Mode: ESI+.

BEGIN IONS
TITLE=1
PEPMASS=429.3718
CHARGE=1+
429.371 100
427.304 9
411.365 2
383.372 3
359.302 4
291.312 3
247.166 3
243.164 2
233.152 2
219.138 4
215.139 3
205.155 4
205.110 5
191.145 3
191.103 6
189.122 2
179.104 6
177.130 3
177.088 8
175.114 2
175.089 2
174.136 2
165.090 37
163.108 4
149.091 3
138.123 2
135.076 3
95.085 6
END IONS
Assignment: The ion is C29H49O2+. Estimated probability 0.95. RT 766 s.
Peak formulas, by exact mass: m/z 95.085 C7H11+; m/z 165.090 C10H13O2+; m/z 177.088 C11H13O2+; m/z 179.104 C11H15O2+; m/z 205.155 C14H21O+; m/z 215.139 C15H19O+; m/z 219.138 C14H19O2+; m/z 233.152 C15H21O2+ loss of C14H28; m/z 247.166 C16H23O2+ loss of C13H26; m/z 429.371 C29H49O2+ (precursor)

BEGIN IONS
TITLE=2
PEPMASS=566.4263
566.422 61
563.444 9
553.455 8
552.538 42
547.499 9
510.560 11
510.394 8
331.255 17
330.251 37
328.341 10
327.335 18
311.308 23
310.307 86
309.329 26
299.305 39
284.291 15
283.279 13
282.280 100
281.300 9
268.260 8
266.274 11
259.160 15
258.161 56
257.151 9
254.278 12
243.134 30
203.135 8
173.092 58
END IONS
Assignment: No annotation. RT 810 s.

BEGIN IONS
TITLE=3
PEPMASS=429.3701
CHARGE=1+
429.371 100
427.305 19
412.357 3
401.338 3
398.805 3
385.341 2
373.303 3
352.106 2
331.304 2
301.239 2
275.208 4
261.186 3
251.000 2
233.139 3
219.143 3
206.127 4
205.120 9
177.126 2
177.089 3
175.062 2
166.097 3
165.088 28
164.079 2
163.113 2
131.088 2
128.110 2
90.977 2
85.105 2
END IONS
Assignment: The ion is C29H49O2+. Estimated probability 0.95. RT 813 s.
Peak formulas, by exact mass: m/z 165.088 C10H13O2+; m/z 177.089 C11H13O2+; m/z 177.126 C12H17O+; m/z 205.120 C13H17O2+; m/z 261.186 C17H25O2+ loss of C12H24; m/z 373.303 C25H41O2+ loss of C4H8; m/z 385.341 C27H45O+ loss of C2H4O; m/z 401.338 C27H45O2+ loss of C2H4; m/z 429.371 C29H49O2+ (precursor)

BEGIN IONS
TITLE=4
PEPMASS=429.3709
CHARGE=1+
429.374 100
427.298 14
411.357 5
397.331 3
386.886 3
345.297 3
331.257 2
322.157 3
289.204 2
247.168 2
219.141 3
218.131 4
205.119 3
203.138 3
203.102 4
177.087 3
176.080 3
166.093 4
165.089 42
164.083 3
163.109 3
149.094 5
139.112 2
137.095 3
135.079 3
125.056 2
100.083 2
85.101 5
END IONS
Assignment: The ion is C29H49O2+. Estimated probability 0.97. RT 814 s.
Peak formulas, by exact mass: m/z 85.101 C6H13+; m/z 135.079 C9H11O+; m/z 137.095 C9H13O+; m/z 139.112 C9H15O+; m/z 149.094 C10H13O+; m/z 163.109 C11H15O+; m/z 165.089 C10H13O2+; m/z 205.119 C13H17O2+; m/z 247.168 C16H23O2+ loss of C13H26; m/z 331.257 C22H35O2+ loss of C7H14; m/z 411.357 C29H47O+ loss of H2O; m/z 429.374 C29H49O2+ (precursor)

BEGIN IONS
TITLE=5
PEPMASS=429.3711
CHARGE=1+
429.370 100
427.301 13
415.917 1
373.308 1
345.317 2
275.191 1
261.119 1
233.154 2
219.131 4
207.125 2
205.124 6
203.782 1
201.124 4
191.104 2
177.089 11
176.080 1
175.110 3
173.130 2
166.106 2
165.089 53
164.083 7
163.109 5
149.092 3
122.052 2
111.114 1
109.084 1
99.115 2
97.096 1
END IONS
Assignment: The ion is C29H49O2+. Estimated probability 0.98. RT 815 s.
Peak formulas, by exact mass: m/z 163.109 C11H15O+; m/z 165.089 C10H13O2+; m/z 175.110 C12H15O+; m/z 177.089 C11H13O2+; m/z 191.104 C12H15O2+; m/z 201.124 C14H17O+; m/z 429.370 C29H49O2+ (precursor)

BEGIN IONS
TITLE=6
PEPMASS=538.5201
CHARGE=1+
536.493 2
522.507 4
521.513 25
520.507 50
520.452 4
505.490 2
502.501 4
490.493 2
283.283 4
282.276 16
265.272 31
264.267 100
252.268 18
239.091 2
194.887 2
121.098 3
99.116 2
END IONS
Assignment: ceramide; Cer 18:1;O2/16:0; C34H67NO3; [M+H]+. Double-bond positions are not determined. RT 829 s.
Peak formulas, by exact mass: m/z 252.268 C17H34N+; m/z 264.267 C18H34N+; m/z 282.276 C18H36NO+; m/z 520.507 C34H66NO2+ loss of H2O

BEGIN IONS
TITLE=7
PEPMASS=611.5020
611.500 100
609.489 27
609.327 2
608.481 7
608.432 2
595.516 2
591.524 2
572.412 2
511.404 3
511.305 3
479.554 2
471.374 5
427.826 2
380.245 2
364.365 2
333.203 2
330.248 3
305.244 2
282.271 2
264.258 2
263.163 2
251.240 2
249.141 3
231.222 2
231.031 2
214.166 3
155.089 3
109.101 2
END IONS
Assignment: No annotation. RT 832 s.

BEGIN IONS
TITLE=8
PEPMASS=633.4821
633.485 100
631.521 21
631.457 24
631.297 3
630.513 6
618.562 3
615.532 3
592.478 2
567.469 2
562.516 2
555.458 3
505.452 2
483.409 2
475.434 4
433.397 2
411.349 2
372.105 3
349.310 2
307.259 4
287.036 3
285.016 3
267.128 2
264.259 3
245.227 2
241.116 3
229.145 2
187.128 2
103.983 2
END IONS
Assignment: Unassigned. RT 854 s.

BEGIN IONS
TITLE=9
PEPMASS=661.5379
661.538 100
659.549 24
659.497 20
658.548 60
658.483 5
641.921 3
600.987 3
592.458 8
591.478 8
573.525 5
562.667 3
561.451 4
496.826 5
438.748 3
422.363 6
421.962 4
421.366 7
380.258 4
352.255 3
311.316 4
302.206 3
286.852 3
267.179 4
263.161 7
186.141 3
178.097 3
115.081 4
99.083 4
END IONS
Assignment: No annotation. RT 867 s.

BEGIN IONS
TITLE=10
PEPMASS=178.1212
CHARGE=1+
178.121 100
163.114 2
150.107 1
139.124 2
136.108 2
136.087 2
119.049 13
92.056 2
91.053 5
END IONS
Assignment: The ion is C11H16NO+. Estimated probability 0.99. RT 879 s.
Peak formulas, by exact mass: m/z 91.053 C7H7+ loss of C4H9NO; m/z 119.049 C8H7O+ loss of C3H9N; m/z 178.121 C11H16NO+ (precursor)
Possible structures for C11H16NO [M]+ (probability): (2-formylphenyl)methyl-trimethylazanium, C[N+](C)(C)Cc1ccccc1C=O, p=0.20; (4-formylphenyl)methyl-trimethylazanium, C[N+](C)(C)Cc1ccc(C=O)cc1, p=0.20; trimethyl-(2-oxo-1-phenylethyl)azanium, C[N+](C)(C)C(C=O)c1ccccc1, p=0.05; trimethyl(phenacyl)azanium, C[N+](C)(C)CC(=O)c1ccccc1, p=0.05; something else, p=0.50

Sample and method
Species: Mus musculus
Acquired on: maXis
Preparation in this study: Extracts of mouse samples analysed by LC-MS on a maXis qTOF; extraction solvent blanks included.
Genotype: wild type
Model: MUP-uPA
Study: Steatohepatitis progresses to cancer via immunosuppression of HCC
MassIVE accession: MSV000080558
